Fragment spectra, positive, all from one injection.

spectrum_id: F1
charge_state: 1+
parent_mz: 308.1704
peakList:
  86.0969: 290  # C5H12N+
  92.0287: 264
  102.0554: 212  # C4H8NO2+
  146.1178: 305  # C7H16NO2+
  230.1387: 181  # C11H20NO4+
  248.9286: 196
  272.1491: 883  # C13H22NO5+
  290.1602: 999  # C13H24NO6+
Call: Ion C13H26NO7+, likely [M+H]+ of C13H25NO7; structure open. Likely class: Carboxylic acids and derivatives.

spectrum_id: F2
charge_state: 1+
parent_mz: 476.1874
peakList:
  84.0449: 79
  92.0273: 59
  96.0447: 73
  98.0602: 68  # C5H8NO+
  102.0551: 75  # C4H8NO2+
  116.0705: 78  # C5H10NO2+
  126.0549: 132  # C6H8NO2+
  130.0502: 65  # C5H8NO3+
  138.0550: 999  # C7H8NO2+
  144.0658: 227  # C6H10NO3+
  148.0604: 319  # C5H10NO4+ (*NC(CCC(=O)O)C(=O)O)
  168.0655: 229  # C8H10NO3+
  186.0761: 239  # C8H12NO4+ (*C1C(O)C2COC(O2)C1NC(C)=O)
  291.1191: 100
  301.1394: 216  # C13H21N2O6+ (*C(C)NC(=O)C(C)OC1C(O)C2COC(O2)C1NC(C)=O)
  329.1342: 391  # C14H21N2O7+ (*C(=O)C(C)NC(=O)C(C)OC1C(O)C2COC(O2)C1NC(C)=O)
  476.1879: 107  # precursor
Call: (anNAM)-Ae, C19H29N3O11, [M+H]+, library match (level 2). SMILES CC(=O)NC1C2OCC(O2)C(O)C1OC(C)C(=O)NC(C)C(=O)NC(CCC(=O)O)C(=O)O. Belongs to Organic acids and derivatives > Carboxylic acids and derivatives.

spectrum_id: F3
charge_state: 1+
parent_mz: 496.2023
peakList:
  85.0288: 277  # C4H5O2+
  97.0286: 124  # C5H5O2+
  123.0439: 162  # C7H7O2+
  145.0501: 137  # C6H9O4+
  155.0702: 999  # C8H11O3+
Call: Ion C20H34NO13+, likely [M+NH4]+ of C20H30O13; structure open. Likely class: Organooxygen compounds.

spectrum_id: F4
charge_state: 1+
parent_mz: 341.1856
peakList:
  98.0600: 38  # C5H8NO+
  108.0809: 51  # C7H10N+
  150.0911: 26  # C9H12NO+
  160.0755: 37  # C10H10NO+
  198.0909: 32  # C13H12NO+
  224.1065: 20  # C15H14NO+
  226.1221: 51  # C15H16NO+
  253.1334: 31  # C16H17N2O+
  295.1443: 22  # C18H19N2O2+
  323.1756: 26  # C20H23N2O2+
  341.1856: 999  # precursor
Call: The ion is C20H25N2O3+.

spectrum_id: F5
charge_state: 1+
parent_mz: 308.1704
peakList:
  61.0114: 122
  69.0342: 165  # C4H5O+
  79.0215: 151
  86.0969: 312  # C5H12N+
  102.0552: 177  # C4H8NO2+
  146.1177: 236  # C7H16NO2+
  212.1282: 156  # C11H18NO3+
  230.1392: 158  # C11H20NO4+
  272.1499: 573  # C13H22NO5+
  290.1602: 999  # C13H24NO6+
  308.1714: 126  # precursor
Call: Ion C13H26NO7+, likely [M+H]+ of C13H25NO7; structure open. Likely class: Carboxylic acids and derivatives.

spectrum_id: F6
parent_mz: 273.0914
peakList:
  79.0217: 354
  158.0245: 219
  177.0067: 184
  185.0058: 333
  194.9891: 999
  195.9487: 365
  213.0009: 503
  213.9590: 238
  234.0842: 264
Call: Not annotated.

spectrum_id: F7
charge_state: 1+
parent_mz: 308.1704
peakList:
  61.0114: 157
  86.0969: 219  # C5H12N+
  92.0265: 203  # C6H4O+•
  102.0553: 294  # C4H8NO2+
  146.1175: 244  # C7H16NO2+
  158.1172: 260  # C8H16NO2+
  170.9554: 273
  188.9667: 185
  212.1285: 247  # C11H18NO3+
  224.1281: 207  # C12H18NO3+
  248.9292: 184
  272.1494: 999  # C13H22NO5+
  290.1596: 788  # C13H24NO6+
  308.1707: 243  # precursor
Call: Ion C13H26NO7+, likely [M+H]+ of C13H25NO7; structure open. Likely class: Carboxylic acids and derivatives.

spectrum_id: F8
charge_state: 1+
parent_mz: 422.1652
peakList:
  92.0253: 109  # C6H4O+•
  92.0308: 99
  121.0283: 999  # C7H5O2+
  139.0390: 216  # C7H7O3+
  147.0805: 131  # C10H11O+
  207.1017: 320  # C12H15O3+
  265.0707: 200
  283.0806: 335
Call: Ion C17H28NO11+, likely [M+NH4]+ of C17H24O11; structure open. Likely class: Fatty Acyls.
Chance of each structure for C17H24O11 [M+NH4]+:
  O=C(OCC1OC(OCC(O)C(O)CO)C(O)C(O)C1O)c1ccc(O)cc1 (in silico), p=0.12
  none of these, p=0.88

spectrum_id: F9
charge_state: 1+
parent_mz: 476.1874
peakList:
  92.0272: 232
  138.0550: 999  # C7H8NO2+
  144.0656: 216  # C6H10NO3+
  148.0604: 411  # C5H10NO4+
  168.0660: 188  # C8H10NO3+
  186.0765: 154  # C8H12NO4+
  291.1183: 192
  301.1398: 295  # C13H21N2O6+
  329.1337: 451  # C14H21N2O7+
Call: Level 3: C19H29N3O11 | [M+H]+ | (anNAM)-Ae or isomer | CC(=O)NC1C2OCC(O2)C(O)C1OC(C)C(=O)NC(C)C(=O)NC(CCC(=O)O)C(=O)O. Belongs to Organic acids and derivatives / Carboxylic acids and derivatives.

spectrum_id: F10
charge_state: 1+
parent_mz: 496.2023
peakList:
  85.0288: 288  # C4H5O2+
  123.0440: 118  # C7H7O2+
  127.0387: 85  # C6H7O3+
  145.0495: 187  # C6H9O4+
  155.0703: 999  # C8H11O3+
Call: Ion C20H34NO13+, likely [M+NH4]+ of C20H30O13; structure open. Likely class: Organooxygen compounds.

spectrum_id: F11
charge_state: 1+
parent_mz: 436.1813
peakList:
  69.0340: 116  # C4H5O+
  85.0288: 999  # C4H5O2+
  97.0285: 217  # C5H5O2+
  127.0387: 377  # C6H7O3+
  145.0496: 574  # C6H9O4+
  163.0599: 238  # C6H11O5+
Call: The ion is C18H30NO11+. Likely class: Phenol ethers.

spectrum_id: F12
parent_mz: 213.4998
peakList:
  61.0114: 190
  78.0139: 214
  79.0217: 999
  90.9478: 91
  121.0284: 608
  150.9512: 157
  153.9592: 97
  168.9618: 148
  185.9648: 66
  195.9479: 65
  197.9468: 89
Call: Not annotated.
